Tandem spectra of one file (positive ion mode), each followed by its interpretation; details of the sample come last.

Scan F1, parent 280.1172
161.0592/100.0 = C10H9O2+
179.0698/88.8 = C10H11O3+
133.0645/70.5 = C9H9O+
208.0963/59.4 = C11H14NO3+
176.0702/46.9 = C10H10NO2+
151.0750/43.9 = C9H11O2+
105.0697/43.8 = C8H9+
187.0751/43.2 = C12H11O2+
159.0799/38.2 = C11H11O+
148.0389/37.5 = C8H6NO2+
177.0543/30.9 = C10H9O3+
131.0853/29.5 = C10H11+
202.0857/27.8 = C12H12NO2+
161.0955/27.7 = C11H13O+
102.0548/26.8 = C4H8NO2+
141.0694/25.9 = C11H9+
131.0489/24.7 = C9H7O+
149.0593/23.4 = C9H9O2+
148.0752/22.5 = C9H10NO+
115.0539/21.9 = C9H7+
202.0495/21.6 = C11H8NO3+
135.0801/19.3 = C9H11O+
What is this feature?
Composition C14H18NO5+; not identified further. Eluted at 2.2 min.
Candidates, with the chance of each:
- 32% C=C1C(O)C2(C(=O)N1OC)C(=CCC)C=CC(=O)C2O as [M+H]+
- 8% CCC=C1C=CC(=O)C(O)C12C(=O)N(OC)C1(C)OC21 as [M+H]+
- 4% CC=CC1C=CC(=O)C(O)C12C(=O)N(OC)C(C)(O)C2O as [M+H-H2O]+
- 56% not listed

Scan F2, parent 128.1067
86.0962/100.0 = C5H12N+
128.1067/22.2 = C7H14NO+ (precursor)
69.0698/16.0 = C5H9+
85.0282/6.8
60.0445/4.7 = C2H6NO+
87.0995/4.1
83.0854/2.6
81.0697/2.5
55.0544/2.1
81.0334/2.0
Annotation?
Composition C7H14NO+; not identified further. Eluted at 2.3 min.
Candidates, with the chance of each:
- 24% 3-Amino-5-methylhexanoic acid, CC(C)CC(N)CC(=O)O as [M+H-H2O]+
- 5% 4-butylazetidin-2-one, CCCCC1CC(=O)N1 as [M+H]+
- 4% 3-Amino-4-methylhexanoic acid, CCC(C)C(N)CC(=O)O as [M+H-H2O]+
- 3% 4-(2-methylpropyl)azetidin-2-one, CC(C)CC1CC(=O)N1 as [M+H]+
- 64% not listed

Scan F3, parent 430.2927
214.1068/100.0 = C10H16NO4+
412.2831/52.3 = C26H38NO3+
170.1170/29.4 = C9H16NO2+
182.1170/22.3 = C10H16NO2+
385.0515/12.9
394.2731/12.5 = C26H36NO2+
340.2266/11.8 = C22H30NO2+
161.1319/11.2 = C12H17+
413.2855/9.5
430.2943/9.0 = C26H40NO4+ (precursor)
358.2352/8.6
413.0456/8.5
121.0279/6.7
196.1325/6.5 = C11H18NO2+
215.1093/6.3
163.1475/6.0 = C12H19+
196.0969/5.9 = C10H14NO3+
119.0849/5.8 = C9H11+
213.1634/5.5 = C16H21+
105.0695/5.0 = C8H9+
316.2278/5.0
243.1734/4.6 = C17H23O+
Best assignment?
[M+H]+ of C26H39NO4; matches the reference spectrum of CCC(C)c1c(O)c(C(=O)C2C3C(C)CC(C)CC3C=CC2C2(C)OC2C)c(O)n1C. Eluted at 2.3 min.

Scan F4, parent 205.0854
135.0436/100.0 = C8H7O2+
133.0644/36.5 = C9H9O+
165.0905/25.6
161.0956/21.9 = C11H13O+
171.0798/11.5
189.0905/10.3
145.0644/10.0 = C10H9O+
176.0700/6.9
95.0853/6.6
147.0800/5.5 = C10H11O+
148.0387/5.0
143.0851/4.6 = C11H11+
136.0471/4.5
105.0696/3.8
120.0804/3.2
123.0801/3.1
148.0748/2.8
159.0799/2.6
107.0488/2.5
147.0436/2.3
What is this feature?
Ion formula probably C12H13O3+. Eluted at 2.3 min.

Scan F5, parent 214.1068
172.0963/100.0 = C8H14NO3+
107.0489/43.3 = C7H7O+
95.0489/37.5 = C6H7O+
214.1069/28.9 = C10H16NO4+ (precursor)
119.0489/20.7 = C8H7O+
79.0541/19.3 = C6H7+
151.0737/15.0
135.0438/14.2 = C8H7O2+
86.0962/13.0
123.0437/12.7 = C7H7O2+
57.0700/11.5 = C4H9+
179.0697/9.7 = C10H11O3+
155.0699/9.2 = C8H11O3+
196.0962/8.9 = C10H14NO3+
137.0594/8.3 = C8H9O2+
123.0801/8.2 = C8H11O+
97.0646/8.0 = C6H9O+
95.0853/7.8 = C7H11+
115.0751/7.7 = C6H11O2+
105.0696/7.7 = C8H9+
81.0697/7.4 = C6H9+
85.0646/7.3 = C5H9O+
Annotation?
Composition C10H16NO4+; not identified further. Eluted at 2.3 min.

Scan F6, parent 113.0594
113.0594/100.0 = C6H9O2+ (precursor)
69.0334/62.3 = C4H5O+
67.0542/60.1 = C5H7+
95.0489/27.1 = C6H7O+
71.0490/25.2 = C4H7O+
72.9370/11.7
70.0286/8.7
57.0336/8.0 = C3H5O+
83.0489/7.8 = C5H7O+
96.0805/7.7
90.9475/7.0
68.0494/7.0
85.0646/6.4 = C5H9O+
65.0386/5.9 = C5H5+
96.0077/5.6
57.0700/5.3 = C4H9+
79.0540/4.5
95.0125/4.2
69.0698/4.0 = C5H9+
55.0180/2.8 = C3H3O+
108.9578/2.8
55.0544/2.6 = C4H7+
Identity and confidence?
Composition C6H9O2+; not identified further. Eluted at 2.3 min.

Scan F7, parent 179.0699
161.0593/100.0 = C10H9O2+
95.0489/95.3 = C6H7O+
179.0698/67.6 = C10H11O3+ (precursor)
133.0645/48.1 = C9H9O+
105.0697/43.6 = C8H9+
119.0489/21.5 = C8H7O+
137.0594/16.7 = C8H9O2+
151.0750/9.9 = C9H11O2+
135.0437/7.8 = C8H7O2+
79.0541/7.6 = C6H7+
111.0438/7.5 = C6H7O2+
91.0540/7.4 = C7H7+
107.0489/7.0 = C7H7O+
57.0337/6.1 = C3H5O+
162.0629/5.9
85.0282/5.7 = C4H5O2+
81.0697/4.6 = C6H9+
109.0282/4.6 = C6H5O2+
117.0696/4.4 = C9H9+
55.0180/4.1 = C3H3O+
115.0540/4.0 = C9H7+
96.0521/3.9
Best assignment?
Composition C10H11O3+; not identified further. Eluted at 2.4 min.

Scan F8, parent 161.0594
161.0593/100.0 = C10H9O2+ (precursor)
105.0696/75.5 = C8H9+
133.0645/61.5 = C9H9O+
119.0489/12.5 = C8H7O+
115.0540/8.7 = C9H7+
79.0540/7.4 = C6H7+
91.0540/6.9 = C7H7+
117.0696/5.0 = C9H9+
103.0540/4.4 = C8H7+
55.0180/4.3 = C3H3O+
106.0729/3.8
134.0679/3.4
143.0489/2.0
What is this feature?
Composition C10H9O2+; not identified further. Eluted at 2.4 min.
Candidates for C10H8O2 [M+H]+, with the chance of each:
- 9% Viburtinal, Cc1cocc2c(C=O)ccc1-2
- 4% 3-methyl-1-benzofuran-7-carbaldehyde, Cc1coc2c(C=O)cccc12
- 87% not listed

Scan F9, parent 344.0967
155.0335/100.0 = C7H7O4+
81.0334/51.7 = C5H5O+
109.0282/40.7 = C6H5O2+
127.0387/27.3 = C6H7O3+
137.0231/22.3 = C7H5O3+
173.0442/17.0 = C7H9O5+
89.0595/15.7 = C4H9O2+
133.0857/10.3 = C6H13O3+
344.0967/9.9 = C14H18NO9+ (precursor)
327.2007/6.6
156.0370/3.8
99.0438/3.5
235.0599/3.4
177.1117/3.2
263.0547/3.0
93.0334/2.5
85.0282/2.5
327.0416/2.4
What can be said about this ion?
Composition C14H18NO9+; not identified further. Eluted at 2.4 min.

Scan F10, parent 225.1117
135.0438/100.0 = C8H7O2+
133.0645/40.6 = C9H9O+
112.0755/40.5
163.0724/37.0
165.0542/33.3 = C9H9O3+
165.0901/22.0 = C10H13O2+
161.0956/21.3 = C11H13O+
207.1491/19.0
163.1226/18.6
171.0800/17.7 = C12H11O+
145.0645/15.2 = C10H9O+
113.0594/13.7 = C6H9O2+
182.1173/13.1
207.0998/12.8
189.0901/12.4 = C12H13O2+
147.0802/11.7 = C10H11O+
119.0853/11.4 = C9H11+
208.1330/10.5
123.0801/9.2 = C8H11O+
81.0697/8.2 = C6H9+
105.0697/7.3 = C8H9+
164.1066/7.3
Annotation?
Ion C12H17O4+, likely [M+H]+ of C12H16O4; structure open. Eluted at 2.4 min.
Candidates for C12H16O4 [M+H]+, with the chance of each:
- 6% 1-(1,3-Dihydro-4-hydroxy-1-isobenzofuran, CC(O)C(O)CC1OCc2c(O)cccc21
- 5% Vaccinol L, CC(O)C(O)CCc1cccc(O)c1C=O
- 89% not listed

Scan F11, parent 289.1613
195.0984/100.0 = C7H11N6O+
165.0879/92.9
151.0723/42.6
163.0723/16.3
227.1245/7.3 = C8H15N6O2+
225.1090/4.9 = C8H13N6O2+
196.1020/4.4
257.1351/3.1
166.0922/2.8
181.0829/2.8
239.1245/2.3
What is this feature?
Ion C10H21N6O4+, likely [M+H]+ of C10H20N6O4; structure open. Class: Organooxygen compounds. Eluted at 2.4 min.
Candidates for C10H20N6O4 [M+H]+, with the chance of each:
- 50% COCN(CO)c1nc(N)nc(N(COC)COC)n1
- 13% COCNc1nc(NCOC)nc(N(CO)COC)n1
- 37% not listed

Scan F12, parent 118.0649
91.0540/100.0 = C7H7+
118.0649/54.2 = C8H8N+ (precursor)
95.0489/19.3
53.0388/7.9 = C4H5+
65.0386/4.5 = C5H5+
105.0445/3.8
72.0806/2.8
Which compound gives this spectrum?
Composition C8H8N+; not identified further. Eluted at 2.4 min.

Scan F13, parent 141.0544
141.0544/100.0 = C7H9O3+ (precursor)
95.0489/28.2 = C6H7O+
95.0853/25.8
113.0594/20.8 = C6H9O2+
94.0650/20.5
81.0334/19.7 = C5H5O+
67.0542/14.8 = C5H7+
81.0697/14.5
123.0437/11.8 = C7H7O2+
113.9634/10.2
123.0801/8.6
71.0490/8.5 = C4H7O+
97.0646/7.3 = C6H9O+
131.9739/6.4
122.0313/5.9
85.0282/5.5 = C4H5O2+
72.9369/5.2
99.0438/4.5 = C5H7O2+
79.0541/4.4 = C6H7+
109.0282/4.2 = C6H5O2+
100.0392/4.2
85.0646/4.0 = C5H9O+
Annotation?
Composition C7H9O3+; not identified further. Eluted at 2.4 min.

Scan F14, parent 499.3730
116.1067/100.0 = C6H14NO+
102.0911/59.2 = C5H12NO+
499.3729/55.8 = C27H51N2O6+ (precursor)
123.1165/14.1 = C9H15+
184.1692/9.4 = C11H22NO+
84.0806/8.6 = C5H10N+
302.1952/6.8 = C15H28NO5+
142.1223/5.7 = C8H16NO+
128.1067/4.3 = C7H14NO+
81.0697/4.1 = C6H9+
198.1849/3.8
117.1101/3.3
316.2108/2.9
76.0755/2.3
399.2845/2.1
249.1068/2.1
What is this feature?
Ion C27H51N2O6+, likely [M+H]+ of C27H50N2O6; structure open. Eluted at 2.4 min.

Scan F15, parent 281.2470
97.1010/100.0 = C7H13+
69.0698/99.9 = C5H9+
95.0853/96.5 = C7H11+
83.0853/90.8 = C6H11+
245.2259/68.8 = C18H29+
81.0697/68.1 = C6H9+
263.2364/57.1 = C18H31O+
109.1010/47.3 = C8H13+
111.1166/47.1 = C8H15+
258.0917/44.0
57.0701/43.2 = C4H9+
249.1071/41.9
147.1165/41.8 = C11H15+
133.1008/41.8 = C10H13+
55.0545/38.6 = C4H7+
67.0542/38.0 = C5H7+
105.0698/35.5 = C8H9+
135.1163/33.7 = C10H15+
107.0852/33.6 = C8H11+
161.1322/33.6
93.0696/33.5 = C7H9+
121.1009/32.0 = C9H13+
Which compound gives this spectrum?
Composition C18H33O2+; not identified further. Eluted at 2.4 min.

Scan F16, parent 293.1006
257.0804/100.0 = C15H13O4+
275.0907/35.4 = C15H15O5+
229.0855/24.3 = C14H13O3+
293.1048/18.2
258.0843/7.7
201.0906/7.6 = C13H13O2+
143.0938/6.0
193.1384/5.5
213.0905/5.3 = C14H13O2+
239.0702/5.2 = C15H11O3+
202.1078/5.0
211.0756/4.9 = C14H11O2+
81.0697/4.8
135.0437/4.3
123.1165/3.6
95.0853/3.6
69.0334/3.5 = C4H5O+
121.0644/3.5
231.1007/3.5 = C14H15O3+
203.1060/3.3 = C13H15O2+
147.0800/3.3
253.0152/3.2
What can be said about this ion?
C15H16O6, [M+H]+: Altenuene or an isomer (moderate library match). COc1cc(O)c2c(c1)C1=CC(O)C(O)CC1(C)OC2=O. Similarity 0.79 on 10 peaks. Eluted at 2.4 min.

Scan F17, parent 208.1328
208.1326/100.0 = C12H18NO2+ (precursor)
165.0907/43.2 = C10H13O2+
107.0489/30.6 = C7H7O+
60.0445/22.2 = C2H6NO+
191.0697/18.9
148.0752/17.1 = C9H10NO+
131.0489/15.2 = C9H7O+
135.0438/12.4 = C8H7O2+
95.0853/12.2 = C7H11+
106.0649/10.8 = C7H8N+
120.0805/8.7 = C8H10N+
136.0472/8.1
163.0749/7.2 = C10H11O2+
149.0230/7.0
84.9595/7.0
123.0801/5.2 = C8H11O+
149.0595/5.2 = C9H9O2+
133.0645/4.5 = C9H9O+
176.0702/4.4
149.0957/3.8 = C10H13O+
143.9966/3.7
121.1009/3.5 = C9H13+
Best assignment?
Composition C12H18NO2+; not identified further. Eluted at 2.4 min.

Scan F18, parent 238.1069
238.1061/100.0 = C12H16NO4+ (precursor)
164.1066/61.3 = C10H14NO+
198.1121/56.3
95.0489/46.5 = C6H7O+
161.0593/42.3 = C10H9O2+
134.0597/37.1 = C8H8NO+
133.0645/34.1 = C9H9O+
135.0438/32.9 = C8H7O2+
152.0702/28.4 = C8H10NO2+
122.0598/27.1 = C7H8NO+
178.0858/26.0 = C10H12NO2+
179.0698/25.7 = C10H11O3+
138.0546/25.0 = C7H8NO2+
192.1005/22.9 = C11H14NO2+
60.0445/20.7 = C2H6NO+
119.0489/17.1 = C8H7O+
210.1120/16.4 = C11H16NO3+
196.0963/16.0 = C10H14NO3+
197.0803/14.9 = C10H13O4+
160.0754/14.0 = C10H10NO+
105.0697/13.1 = C8H9+
137.0595/12.3 = C8H9O2+
Annotation?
Composition C12H16NO4+; not identified further. Eluted at 2.5 min.

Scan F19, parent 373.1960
327.1906/100.0 = C16H27N2O5+
355.1853/36.4 = C17H27N2O6+
135.0438/22.5 = C8H7O2+
373.1982/17.5 = C17H29N2O7+ (precursor)
328.1937/12.8
84.0806/12.2 = C5H10N+
246.1331/8.6 = C11H20NO5+
345.2011/7.6 = C16H29N2O6+
265.1534/5.0 = C14H21N2O3+
89.0595/4.8 = C4H9O2+
228.1224/4.8 = C11H18NO4+
179.1536/4.7 = C11H19N2+
356.1887/4.5
300.1201/4.4
210.1122/4.3 = C11H16NO3+
295.1637/3.5
237.1594/3.3
133.0857/3.2
133.0645/3.0
86.0962/2.7
72.0807/2.6
309.1789/2.6
Which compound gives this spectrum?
Ion C17H29N2O7+, likely [M+H]+ of C17H28N2O7; structure open. Eluted at 2.5 min.

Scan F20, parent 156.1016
128.1067/100.0 = C7H14NO+
156.1016/84.5 = C8H14NO2+ (precursor)
86.0962/23.3 = C5H12N+
83.0853/18.5 = C6H11+
69.0698/13.8 = C5H9+
111.0802/9.0 = C7H11O+
100.0391/7.2 = C4H6NO2+
97.0282/7.0 = C5H5O2+
83.0126/6.7 = C4H3O2+
129.1101/5.3
85.1010/5.0 = C6H13+
139.0751/5.0 = C8H11O2+
97.0646/3.6
55.0544/3.6
57.0700/3.3
93.0697/3.1
57.0336/2.4
55.0181/2.4
Which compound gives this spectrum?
Composition C8H14NO2+; not identified further. Eluted at 2.5 min.

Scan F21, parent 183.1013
121.0645/100.0 = C8H9O+
183.1013/98.6 = C10H15O3+ (precursor)
113.9634/62.0
165.0906/46.1 = C10H13O2+
141.0543/31.7 = C7H9O3+
131.9740/27.4
123.0437/26.2 = C7H7O2+
139.0750/24.7 = C8H11O2+
159.9688/21.8
125.0594/20.1 = C7H9O2+
119.0853/17.9 = C9H11+
147.0801/17.1 = C10H11O+
141.9583/16.5
137.0958/16.4 = C9H13O+
93.0697/13.5 = C7H9+
167.0699/13.1 = C9H11O3+
95.0489/12.6 = C6H7O+
123.0800/12.5 = C8H11O+
122.0677/12.3
72.9369/11.4
79.0540/10.4 = C6H7+
67.0542/9.0 = C5H7+
Annotation?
Composition C10H15O3+; not identified further. Eluted at 2.5 min.

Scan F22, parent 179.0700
179.0699/100.0 = C10H11O3+ (precursor)
161.0593/97.6 = C10H9O2+
95.0489/96.3 = C6H7O+
133.0645/53.6 = C9H9O+
105.0697/47.6 = C8H9+
119.0489/24.8 = C8H7O+
137.0594/16.7 = C8H9O2+
151.0751/10.9 = C9H11O2+
79.0541/9.4 = C6H7+
135.0438/8.8 = C8H7O2+
91.0540/8.7 = C7H7+
57.0337/8.4 = C3H5O+
111.0438/8.1 = C6H7O2+
162.0628/7.5
107.0490/7.4 = C7H7O+
85.0282/6.5 = C4H5O2+
115.0539/5.6 = C9H7+
55.0181/5.1 = C3H3O+
117.0697/5.1 = C9H9+
109.0282/4.9 = C6H5O2+
109.0647/4.4 = C7H9O+
81.0697/4.3 = C6H9+
Which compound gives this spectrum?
Composition C10H11O3+; not identified further. Eluted at 2.5 min.

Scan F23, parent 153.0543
121.0281/100.0 = C7H5O2+
79.0540/31.0 = C6H7+
107.0489/30.6 = C7H7O+
125.0594/30.5 = C7H9O2+
153.0542/26.2 = C8H9O3+ (precursor)
111.0438/24.3 = C6H7O2+
93.0333/14.8 = C6H5O+
97.0646/12.8 = C6H9O+
135.0437/10.3 = C8H7O2+
65.0386/8.5 = C5H5+
110.0598/7.4
85.0282/6.3 = C4H5O2+
122.0314/4.4
67.0542/3.9
95.0489/3.4
107.0852/2.9
81.0697/2.4
110.0361/2.2
109.0281/2.0
Best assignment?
Composition C8H9O3+; not identified further. Eluted at 2.6 min.

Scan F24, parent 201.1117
155.1062/100.0 = C9H15O2+
165.0906/66.5 = C10H13O2+
137.0957/53.7 = C9H13O+
183.1014/35.4 = C10H15O3+
119.0852/33.9 = C9H11+
109.1009/31.2
201.1129/25.2 = C10H17O4+ (precursor)
93.0696/22.0 = C7H9+
147.0800/21.1 = C10H11O+
79.0540/19.6 = C6H7+
121.1008/11.7 = C9H13+
97.0646/11.4 = C6H9O+
95.0853/11.2 = C7H11+
67.0542/8.9 = C5H7+
111.0801/8.8 = C7H11O+
123.0437/7.5
81.0697/6.9 = C6H9+
91.0539/6.0
123.0799/5.3 = C8H11O+
71.0490/5.1
156.1101/5.0
69.0698/4.9 = C5H9+
What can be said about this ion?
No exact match. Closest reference: Sebacic acid, O=C(O)CCCCCCCCC(=O)O ([M+H-H2O]+ 185.1172), shifted by +15.9949 (+O). Ion formula C10H17O4+. Treat the relationship as a lead only. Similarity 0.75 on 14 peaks. Eluted at 2.6 min.

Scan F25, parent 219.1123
160.0752/100.0 = C10H10NO+
159.0913/81.2 = C10H11N2+
177.1018/51.0 = C10H13N2O+
201.1019/23.5 = C12H13N2O+
219.1130/22.0 = C12H15N2O2+ (precursor)
161.0784/5.3
80.0260/4.5
178.1051/3.1
132.0803/2.9
191.0700/2.7
Identity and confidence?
Ion C12H15N2O2+, likely [M+H]+ of C12H14N2O2; structure open. Class: Indoles and derivatives. Eluted at 2.6 min.

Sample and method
Mass spectrometer: Q Exactive
Run type: pooled QC
Method: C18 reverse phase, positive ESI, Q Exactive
Project: Chemical and Genetic Fungal Diversity
Accession: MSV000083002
